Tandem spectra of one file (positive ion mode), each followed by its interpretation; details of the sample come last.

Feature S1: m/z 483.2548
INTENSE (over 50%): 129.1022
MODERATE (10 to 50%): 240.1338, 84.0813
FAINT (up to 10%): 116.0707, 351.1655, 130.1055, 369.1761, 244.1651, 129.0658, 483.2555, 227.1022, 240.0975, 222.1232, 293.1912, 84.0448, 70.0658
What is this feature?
Likely formula C21H34N6O7 ([M+H]+, ion C21H35N6O7+). Confidence 0.96. tR 542 s. Energy setting: 30.
Peak assignments: m/z 483.2555 precursor; m/z 369.1761 C16H25N4O6+; m/z 351.1655 C16H23N4O5+; m/z 244.1651 C11H22N3O3+; m/z 240.1338 C11H18N3O3+; m/z 129.1022 C6H13N2O+; m/z 129.0658 C5H9N2O2+; m/z 116.0707 C5H10NO2+; m/z 84.0813 C5H10N+
Ranked candidates for C21H34N6O7 [M+H]+: NCCCCC(NC(=O)C(CCC(N)=O)NC(=O)C1CCC(=O)N1)C(=O)N1CCCC1C(=O)O (in silico) (20%); not listed (80%)

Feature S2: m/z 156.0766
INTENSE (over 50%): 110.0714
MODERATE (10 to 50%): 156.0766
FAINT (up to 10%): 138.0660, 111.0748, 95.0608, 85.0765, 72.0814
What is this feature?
Ion formula C6H10N3O2+; adduct and structure open. Likely class: Carboxylic acids and derivatives. Confidence 1.00. tR 544 s. Energy setting: 30.
Peak assignments: m/z 156.0766 precursor; m/z 138.0660 C6H8N3O+ (H2O lost); m/z 110.0714 C5H8N3+ (CH2O2 lost); m/z 95.0608 C5H7N2+ (CH3NO2 lost)

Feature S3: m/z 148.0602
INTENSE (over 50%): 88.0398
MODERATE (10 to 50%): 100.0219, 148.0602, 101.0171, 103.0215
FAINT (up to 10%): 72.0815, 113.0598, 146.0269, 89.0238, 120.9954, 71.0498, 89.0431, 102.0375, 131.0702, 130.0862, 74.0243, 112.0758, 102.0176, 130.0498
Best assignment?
Likely formula C5H9NO4 ([M+H]+, ion C5H10NO4+). Confidence 0.98. tR 544 s. Energy setting: 30.
Peak assignments: m/z 148.0602 precursor; m/z 89.0238 C3H5O3+ (C2H5NO lost); m/z 88.0398 C3H6NO2+ (C2H4O2 lost); m/z 71.0498 C4H7O+ (CH3NO3 lost)

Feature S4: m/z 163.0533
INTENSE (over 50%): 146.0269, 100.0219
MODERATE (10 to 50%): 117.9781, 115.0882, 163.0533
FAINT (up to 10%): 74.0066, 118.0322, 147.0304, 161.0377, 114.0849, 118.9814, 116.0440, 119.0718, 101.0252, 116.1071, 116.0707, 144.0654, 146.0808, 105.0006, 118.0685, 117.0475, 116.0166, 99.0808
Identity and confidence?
Ion formula C5H11N2O2S+; adduct and structure open. Confidence 1.00. tR 547 s. Energy setting: 30.
Peak assignments: m/z 163.0533 precursor; m/z 146.0269 C5H8NO2S+ (NH3 lost); m/z 118.0322 C4H8NOS+ (CH3NO lost); m/z 100.0219 C4H6NS+ (CH5NO2 lost); m/z 74.0066 C2H4NS+ (C3H7NO2 lost)
Ranked candidates for C5H10N2O2S [M+H]+: 2-amino-3-(2-iminoethylsulfanyl)propanoic acid, N=CCSCC(N)C(=O)O (20%); NCC1NC(C(=O)O)CS1 (in silico) (13%); not listed (67%)

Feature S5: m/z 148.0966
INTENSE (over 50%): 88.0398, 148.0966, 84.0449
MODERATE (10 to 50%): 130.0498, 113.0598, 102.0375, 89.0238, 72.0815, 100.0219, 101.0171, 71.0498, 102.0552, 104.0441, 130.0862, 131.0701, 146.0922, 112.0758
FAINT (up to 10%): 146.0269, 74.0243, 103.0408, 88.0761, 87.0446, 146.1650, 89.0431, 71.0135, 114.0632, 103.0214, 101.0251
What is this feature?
Ion formula C6H14NO3+; adduct and structure open. Confidence 0.97. tR 550 s. Energy setting: 30.
Peak assignments: m/z 148.0966 precursor; m/z 131.0701 C6H11O3+ (NH3 lost); m/z 130.0862 C6H12NO2+ (H2O lost); m/z 113.0598 C6H9O2+ (H2O + NH3 lost); m/z 112.0758 C6H10NO+ (2 H2O lost); m/z 102.0552 C4H8NO2+ (C2H6O lost); m/z 89.0238 C3H5O3+ (C3H9N lost); m/z 88.0761 C4H10NO+ (C2H4O2 lost); m/z 88.0398 C3H6NO2+ (C3H8O lost); m/z 87.0446 C4H7O2+ (C2H7NO lost); m/z 84.0449 C4H6NO+ (C2H8O2 lost); m/z 74.0243 C2H4NO2+ (C4H10O lost); m/z 72.0815 C4H10N+ (C2H4O3 lost); m/z 71.0498 C4H7O+ (C2H7NO2 lost)

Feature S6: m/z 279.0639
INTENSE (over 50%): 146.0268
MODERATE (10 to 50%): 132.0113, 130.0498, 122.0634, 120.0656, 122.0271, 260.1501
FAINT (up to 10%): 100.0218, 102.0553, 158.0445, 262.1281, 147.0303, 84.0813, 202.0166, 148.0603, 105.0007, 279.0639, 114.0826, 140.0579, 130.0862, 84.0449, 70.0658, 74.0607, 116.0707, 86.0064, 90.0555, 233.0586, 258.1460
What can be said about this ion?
Likely formula C9H14N2O6S ([M+H]+, ion C9H15N2O6S+). Likely class: Carboxylic acids and derivatives. Confidence 0.96. tR 550 s. Energy setting: 30.
Peak assignments: m/z 279.0639 precursor; m/z 202.0166 C7H8NO4S+ (C2H7NO2 lost); m/z 158.0445 C6H8NO4+; m/z 146.0268 C5H8NO2S+; m/z 132.0113 C4H6NO2S+; m/z 130.0498 C5H8NO3+; m/z 122.0634 C4H12NOS+; m/z 122.0271 C3H8NO2S+; m/z 120.0656 C4H10NO3+; m/z 102.0553 C4H8NO2+; m/z 100.0218 C4H6NS+; m/z 84.0813 C5H10N+
Ranked candidates for C9H14N2O6S [M+H]+: O=C(O)C(CO)NC(=O)C1CSCC(C(=O)O)N1 (in silico) (10%); not listed (90%)

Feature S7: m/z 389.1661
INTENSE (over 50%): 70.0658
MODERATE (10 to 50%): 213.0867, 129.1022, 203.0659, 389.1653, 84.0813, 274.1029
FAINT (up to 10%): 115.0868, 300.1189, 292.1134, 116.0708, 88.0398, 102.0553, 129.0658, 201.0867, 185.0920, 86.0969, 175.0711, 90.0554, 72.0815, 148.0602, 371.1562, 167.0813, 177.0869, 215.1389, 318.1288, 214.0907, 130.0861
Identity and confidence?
Likely formula C15H24N4O8 ([M+H]+, ion C15H25N4O8+). Confidence 0.99. tR 550 s. Energy setting: 30.
Peak assignments: m/z 389.1653 precursor; m/z 300.1189 C12H18N3O6+ (C3H7NO2 lost); m/z 292.1134 C10H18N3O7+ (C5H7NO lost); m/z 274.1029 C10H16N3O6+; m/z 213.0867 C9H13N2O4+; m/z 203.0659 C7H11N2O5+; m/z 201.0867 C8H13N2O4+; m/z 185.0920 C8H13N2O3+; m/z 175.0711 C6H11N2O4+; m/z 129.1022 C6H13N2O+; m/z 129.0658 C5H9N2O2+; m/z 116.0708 C5H10NO2+; m/z 115.0868 C5H11N2O+; m/z 102.0553 C4H8NO2+; m/z 88.0398 C3H6NO2+; m/z 86.0969 C5H12N+; m/z 84.0813 C5H10N+; m/z 70.0658 C4H8N+
Ranked candidates for C15H24N4O8 [M+H]+: CC(NC(=O)C(CO)NC(=O)C(CC(=O)O)NC(=O)C1CCCN1)C(=O)O (in silico) (12%); not listed (88%)

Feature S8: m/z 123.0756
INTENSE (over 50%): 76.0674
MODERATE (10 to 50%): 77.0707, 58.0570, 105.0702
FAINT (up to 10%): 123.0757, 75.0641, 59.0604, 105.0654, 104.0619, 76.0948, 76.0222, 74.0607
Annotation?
No annotation. tR 551 s. Energy setting: 30.

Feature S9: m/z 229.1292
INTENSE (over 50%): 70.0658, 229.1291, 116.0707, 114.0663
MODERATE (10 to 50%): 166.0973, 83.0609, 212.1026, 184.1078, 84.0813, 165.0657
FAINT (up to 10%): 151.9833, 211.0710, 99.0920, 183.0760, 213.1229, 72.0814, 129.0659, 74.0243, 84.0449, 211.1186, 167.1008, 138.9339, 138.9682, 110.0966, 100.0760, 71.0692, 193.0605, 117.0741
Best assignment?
Likely formula C9H16N4O3 ([M+H]+, ion C9H17N4O3+). Confidence 0.98. tR 554 s. Energy setting: 30.
Peak assignments: m/z 229.1291 precursor; m/z 212.1026 C9H14N3O3+ (NH3 lost); m/z 211.1186 C9H15N4O2+ (H2O lost); m/z 184.1078 C8H14N3O2+ (CH3NO lost); m/z 183.0760 C8H11N2O3+ (CH6N2 lost); m/z 166.0973 C8H12N3O+ (CH5NO2 lost); m/z 165.0657 C8H9N2O2+ (CH8N2O lost); m/z 129.0659 C5H9N2O2+; m/z 116.0707 C5H10NO2+; m/z 114.0663 C4H8N3O+; m/z 110.0966 C7H12N+; m/z 100.0760 C5H10NO+; m/z 99.0920 C5H11N2+; m/z 84.0813 C5H10N+; m/z 84.0449 C4H6NO+; m/z 83.0609 C4H7N2+; m/z 74.0243 C2H4NO2+; m/z 72.0814 C4H10N+; m/z 70.0658 C4H8N+
Ranked candidates for C9H16N4O3 [M+H]+: CC1NC(=NCCCC(N)C(=O)O)N=C1O (14%); not listed (86%)

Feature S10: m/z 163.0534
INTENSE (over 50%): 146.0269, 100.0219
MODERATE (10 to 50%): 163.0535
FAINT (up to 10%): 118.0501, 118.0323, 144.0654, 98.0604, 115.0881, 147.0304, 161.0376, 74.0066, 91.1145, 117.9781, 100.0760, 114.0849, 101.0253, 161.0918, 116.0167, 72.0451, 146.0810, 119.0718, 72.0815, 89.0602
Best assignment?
Ion formula C5H11N2O2S+; adduct and structure open. Likely class: Carboxylic acids and derivatives. Confidence 1.00. tR 560 s. Energy setting: 30.
Peak assignments: m/z 163.0535 precursor; m/z 146.0269 C5H8NO2S+ (NH3 lost); m/z 118.0323 C4H8NOS+ (CH3NO lost); m/z 100.0219 C4H6NS+ (CH5NO2 lost); m/z 98.0604 C5H8NO+ (H3NOS lost); m/z 74.0066 C2H4NS+ (C3H7NO2 lost)
Ranked candidates for C5H10N2O2S [M+H]+: 2-amino-3-(2-iminoethylsulfanyl)propanoic acid, N=CCSCC(N)C(=O)O (20%); NCC1NC(C(=O)O)CS1 (in silico) (13%); not listed (67%)

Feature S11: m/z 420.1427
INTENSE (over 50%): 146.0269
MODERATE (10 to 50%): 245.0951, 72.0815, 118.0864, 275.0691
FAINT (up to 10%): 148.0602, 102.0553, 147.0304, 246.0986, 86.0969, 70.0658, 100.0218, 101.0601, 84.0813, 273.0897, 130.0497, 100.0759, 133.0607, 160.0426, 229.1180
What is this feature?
Likely formula C16H25N3O8S ([M+H]+, ion C16H26N3O8S+). Confidence 0.92. tR 560 s. Energy setting: 30.
Peak assignments: m/z 275.0691 C10H15N2O5S+; m/z 245.0951 C10H17N2O3S+; m/z 148.0602 C5H10NO4+; m/z 146.0269 C5H8NO2S+; m/z 118.0864 C5H12NO2+; m/z 102.0553 C4H8NO2+; m/z 72.0815 C4H10N+

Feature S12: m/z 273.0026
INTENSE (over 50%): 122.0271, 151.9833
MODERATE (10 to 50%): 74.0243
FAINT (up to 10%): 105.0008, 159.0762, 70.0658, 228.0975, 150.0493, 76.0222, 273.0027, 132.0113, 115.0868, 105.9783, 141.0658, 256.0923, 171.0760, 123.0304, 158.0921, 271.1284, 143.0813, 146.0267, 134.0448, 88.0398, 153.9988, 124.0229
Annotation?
Likely formula C6H12N2O4S3 ([M+H]+, ion C6H13N2O4S3+). Confidence 0.93. tR 561 s. Energy setting: 30.
Peak assignments: m/z 273.0027 precursor; m/z 151.9833 C3H6NO2S2+; m/z 122.0271 C3H8NO2S+; m/z 105.0008 C3H5O2S+; m/z 74.0243 C2H4NO2+; m/z 70.0658 C4H8N+
Ranked candidates for C6H12N2O4S3 [M+H]+: Bis(2-amino-2-carboxyethyl)trisulfide, NC(CSSSCC(N)C(=O)O)C(=O)O (48%); NC(CSSC(S)C(N)C(=O)O)C(=O)O (3%); NC(CSSCC(N)(S)C(=O)O)C(=O)O (3%); not listed (46%)

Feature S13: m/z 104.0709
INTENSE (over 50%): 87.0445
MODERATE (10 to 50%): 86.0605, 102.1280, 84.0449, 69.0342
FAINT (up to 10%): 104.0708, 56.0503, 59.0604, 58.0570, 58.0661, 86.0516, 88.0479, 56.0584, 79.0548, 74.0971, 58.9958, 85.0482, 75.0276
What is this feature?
Likely formula C4H9NO2 ([M+H]+, ion C4H10NO2+). Confidence 0.94. tR 561 s. Energy setting: 30.
Peak assignments: m/z 104.0708 precursor; m/z 87.0445 C4H7O2+ (NH3 lost); m/z 86.0605 C4H8NO+ (H2O lost); m/z 69.0342 C4H5O+ (H2O + NH3 lost); m/z 58.0661 C3H8N+ (CH2O2 lost); m/z 56.0503 C3H6N+ (CH4O2 lost)
Ranked candidates for C4H9NO2 [M+H]+: gamma-Aminobutyric acid, NCCCC(=O)O (35%); not listed (65%)

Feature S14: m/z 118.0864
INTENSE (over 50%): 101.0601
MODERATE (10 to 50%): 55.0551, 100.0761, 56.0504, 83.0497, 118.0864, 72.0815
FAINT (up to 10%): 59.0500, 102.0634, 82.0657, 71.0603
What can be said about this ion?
Ion formula C5H12NO2+; adduct and structure open. Confidence 1.00. tR 562 s. Energy setting: 30.
Peak assignments: m/z 118.0864 precursor; m/z 101.0601 C5H9O2+ (NH3 lost); m/z 100.0761 C5H10NO+ (H2O lost); m/z 83.0497 C5H7O+ (H2O + NH3 lost); m/z 72.0815 C4H10N+ (CH2O2 lost); m/z 59.0500 C3H7O+ (C2H5NO lost); m/z 56.0504 C3H6N+ (C2H6O2 lost); m/z 55.0551 C4H7+ (CH5NO2 lost)

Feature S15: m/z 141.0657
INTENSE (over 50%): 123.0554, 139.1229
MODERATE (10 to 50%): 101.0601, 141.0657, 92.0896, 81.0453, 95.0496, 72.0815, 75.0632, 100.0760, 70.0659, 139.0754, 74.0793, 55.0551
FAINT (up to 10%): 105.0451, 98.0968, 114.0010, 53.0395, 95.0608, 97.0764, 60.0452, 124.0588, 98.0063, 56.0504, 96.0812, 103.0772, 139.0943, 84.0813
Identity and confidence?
Likely formula C6H8N2O2 ([M+H]+, ion C6H9N2O2+). Confidence 0.93. tR 562 s. Energy setting: 30.
Peak assignments: m/z 141.0657 precursor; m/z 123.0554 C6H7N2O+ (H2O lost); m/z 105.0451 C6H5N2+ (2 H2O lost); m/z 101.0601 C5H9O2+ (CN2 lost); m/z 97.0764 C5H9N2+ (CO2 lost); m/z 95.0608 C5H7N2+ (CH2O2 lost); m/z 81.0453 C4H5N2+ (C2H4O2 lost); m/z 70.0659 C4H8N+ (C2HNO2 lost); m/z 60.0452 C2H6NO+ (C4H3NO lost); m/z 56.0504 C3H6N+ (C3H3NO2 lost); m/z 55.0551 C4H7+ (C2H2N2O2 lost); m/z 53.0395 C4H5+ (C2H4N2O2 lost)
Ranked candidates for C6H8N2O2 [M+H]+: imidazole propionate, O=C(O)CCc1c[nH]cn1 (18%); not listed (82%)

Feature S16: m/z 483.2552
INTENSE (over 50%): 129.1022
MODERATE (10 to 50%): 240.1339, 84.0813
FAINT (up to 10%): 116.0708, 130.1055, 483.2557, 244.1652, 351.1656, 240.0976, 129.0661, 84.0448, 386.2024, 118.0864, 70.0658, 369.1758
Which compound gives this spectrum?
Likely formula C21H34N6O7 ([M+H]+, ion C21H35N6O7+). Confidence 0.97. tR 564 s. Energy setting: 30.
Peak assignments: m/z 483.2557 precursor; m/z 244.1652 C11H22N3O3+; m/z 240.1339 C11H18N3O3+; m/z 129.1022 C6H13N2O+; m/z 116.0708 C5H10NO2+; m/z 84.0813 C5H10N+
Ranked candidates for C21H34N6O7 [M+H]+: NCCCCC(NC(=O)C(CCC(N)=O)NC(=O)C1CCC(=O)N1)C(=O)N1CCCC1C(=O)O (in silico) (20%); not listed (80%)

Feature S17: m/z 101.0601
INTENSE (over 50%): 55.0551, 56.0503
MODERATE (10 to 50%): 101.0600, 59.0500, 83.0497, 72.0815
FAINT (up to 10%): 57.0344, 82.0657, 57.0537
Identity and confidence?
Likely formula C5H8O2 ([M+H]+, ion C5H9O2+). Confidence 0.98. tR 569 s. Energy setting: 30.
Peak assignments: m/z 101.0600 precursor; m/z 83.0497 C5H7O+ (H2O lost); m/z 59.0500 C3H7O+ (C2H2O lost); m/z 57.0344 C3H5O+ (C2H4O lost); m/z 55.0551 C4H7+ (CH2O2 lost)
Ranked candidates for C5H8O2 [M+H]+: 5-valerolactone, O=C1CCCCO1 (36%); 4-pentenoic acid, C=CCCC(=O)O (5%); Gamma-Valerolactone, CC1CCC(=O)O1 (5%); Glutaraldehyde, O=CCCCC=O (3%); not listed (51%)

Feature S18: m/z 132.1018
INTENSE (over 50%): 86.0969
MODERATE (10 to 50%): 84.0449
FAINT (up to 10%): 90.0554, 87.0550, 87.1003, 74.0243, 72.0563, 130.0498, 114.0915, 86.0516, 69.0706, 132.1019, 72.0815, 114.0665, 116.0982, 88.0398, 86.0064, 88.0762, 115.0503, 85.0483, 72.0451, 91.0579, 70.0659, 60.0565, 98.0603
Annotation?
Likely formula C6H13NO2 ([M+H]+, ion C6H14NO2+). Confidence 0.95. tR 570 s. Energy setting: 30.
Peak assignments: m/z 132.1019 precursor; m/z 114.0915 C6H12NO+ (H2O lost); m/z 90.0554 C3H8NO2+ (C3H6 lost); m/z 86.0969 C5H12N+ (CH2O2 lost); m/z 84.0449 C4H6NO+ (C2H8O lost); m/z 74.0243 C2H4NO2+ (C4H10 lost); m/z 72.0815 C4H10N+ (C2H4O2 lost); m/z 69.0706 C5H9+ (CH5NO2 lost)
Ranked candidates for C6H13NO2 [M+H]+: Leucine, CC(C)CC(N)C(=O)O (31%); Isoleucine, CCC(C)C(N)C(=O)O (5%); not listed (64%)

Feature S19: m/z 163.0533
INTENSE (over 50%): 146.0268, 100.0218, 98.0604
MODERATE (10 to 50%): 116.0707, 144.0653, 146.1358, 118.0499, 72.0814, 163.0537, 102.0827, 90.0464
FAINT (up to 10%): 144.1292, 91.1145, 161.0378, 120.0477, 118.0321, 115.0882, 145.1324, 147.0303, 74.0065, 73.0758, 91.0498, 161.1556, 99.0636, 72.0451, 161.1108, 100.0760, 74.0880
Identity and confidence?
Ion formula C5H11N2O2S+; adduct and structure open. Confidence 1.00. tR 572 s. Energy setting: 30.
Peak assignments: m/z 163.0537 precursor; m/z 146.0268 C5H8NO2S+ (NH3 lost); m/z 120.0477 C4H10NOS+ (HNCO lost); m/z 118.0321 C4H8NOS+ (CH3NO lost); m/z 116.0707 C5H10NO2+ (HNS lost); m/z 100.0760 C5H10NO+ (HNOS lost); m/z 100.0218 C4H6NS+ (CH5NO2 lost); m/z 98.0604 C5H8NO+ (H3NOS lost); m/z 74.0065 C2H4NS+ (C3H7NO2 lost); m/z 73.0758 C3H9N2+ (C2H2O2S lost); m/z 72.0814 C4H10N+ (CHNO2S lost); m/z 72.0451 C3H6NO+ (C2H5NOS lost)
Ranked candidates for C5H10N2O2S [M+H]+: 2-amino-3-(2-iminoethylsulfanyl)propanoic acid, N=CCSCC(N)C(=O)O (20%); NCC1NC(C(=O)O)CS1 (in silico) (13%); not listed (67%)

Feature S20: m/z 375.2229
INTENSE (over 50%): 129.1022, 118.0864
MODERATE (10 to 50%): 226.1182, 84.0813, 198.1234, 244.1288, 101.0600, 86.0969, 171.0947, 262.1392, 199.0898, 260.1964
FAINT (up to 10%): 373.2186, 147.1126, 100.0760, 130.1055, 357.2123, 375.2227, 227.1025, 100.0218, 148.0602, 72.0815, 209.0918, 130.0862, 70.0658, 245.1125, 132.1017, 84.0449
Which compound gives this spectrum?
Likely formula C16H30N4O6 ([M+H]+, ion C16H31N4O6+). Confidence 0.98. tR 573 s. Energy setting: 30.
Peak assignments: m/z 357.2123 C16H29N4O5+ (H2O lost); m/z 262.1392 C10H20N3O5+; m/z 260.1964 C12H26N3O3+; m/z 244.1288 C10H18N3O4+; m/z 227.1025 C10H15N2O4+; m/z 226.1182 C10H16N3O3+; m/z 198.1234 C9H16N3O2+; m/z 148.0602 C5H10NO4+; m/z 147.1126 C6H15N2O2+; m/z 130.0862 C6H12NO2+; m/z 129.1022 C6H13N2O+; m/z 118.0864 C5H12NO2+; m/z 101.0600 C5H9O2+; m/z 100.0760 C5H10NO+; m/z 86.0969 C5H12N+; m/z 84.0813 C5H10N+; m/z 72.0815 C4H10N+; m/z 70.0658 C4H8N+

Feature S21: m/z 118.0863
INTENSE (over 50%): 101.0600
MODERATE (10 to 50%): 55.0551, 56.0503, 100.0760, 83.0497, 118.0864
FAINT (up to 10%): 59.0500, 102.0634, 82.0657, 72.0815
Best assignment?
Formula C5H11NO2, ion [M+H]+. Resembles 5-aminopentanoate (NCCCCC(=O)O) but not peak for peak; possibly an isomer. The isomer 3-Amino-2,2-dimethylpropanoic acid (CC(C)(CN)C(=O)O) fits about as well. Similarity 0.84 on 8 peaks. Possibly an in-source product of S20. tR 574 s. Energy setting: 30.
Peak assignments: m/z 118.0864 precursor; m/z 101.0600 C5H9O2+ (NH3 lost); m/z 100.0760 C5H10NO+ (H2O lost); m/z 83.0497 C5H7O+ (H2O + NH3 lost); m/z 82.0657 C5H8N+ (2 H2O lost); m/z 72.0815 C4H10N+ (CH2O2 lost); m/z 59.0500 C3H7O+ (C2H5NO lost); m/z 56.0503 C3H6N+ (C2H6O2 lost); m/z 55.0551 C4H7+ (CH5NO2 lost)

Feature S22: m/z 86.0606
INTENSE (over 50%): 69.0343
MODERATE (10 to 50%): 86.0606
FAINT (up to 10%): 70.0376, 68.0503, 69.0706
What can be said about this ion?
No confident match or formula. tR 574 s. Energy setting: 30.

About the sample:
Sample origin: Mus musculus gut microbiota
Acquired on: Thermo Q Exactive Orbitrap
Study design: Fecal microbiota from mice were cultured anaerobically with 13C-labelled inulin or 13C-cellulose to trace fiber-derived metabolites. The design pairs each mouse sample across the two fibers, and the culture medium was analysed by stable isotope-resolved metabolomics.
Method: HILIC positive mode
Material: culture medium of fecal microbiota
Treatment: 13C-inulin
Time: 24 h
Dose: 4 g/L
Project: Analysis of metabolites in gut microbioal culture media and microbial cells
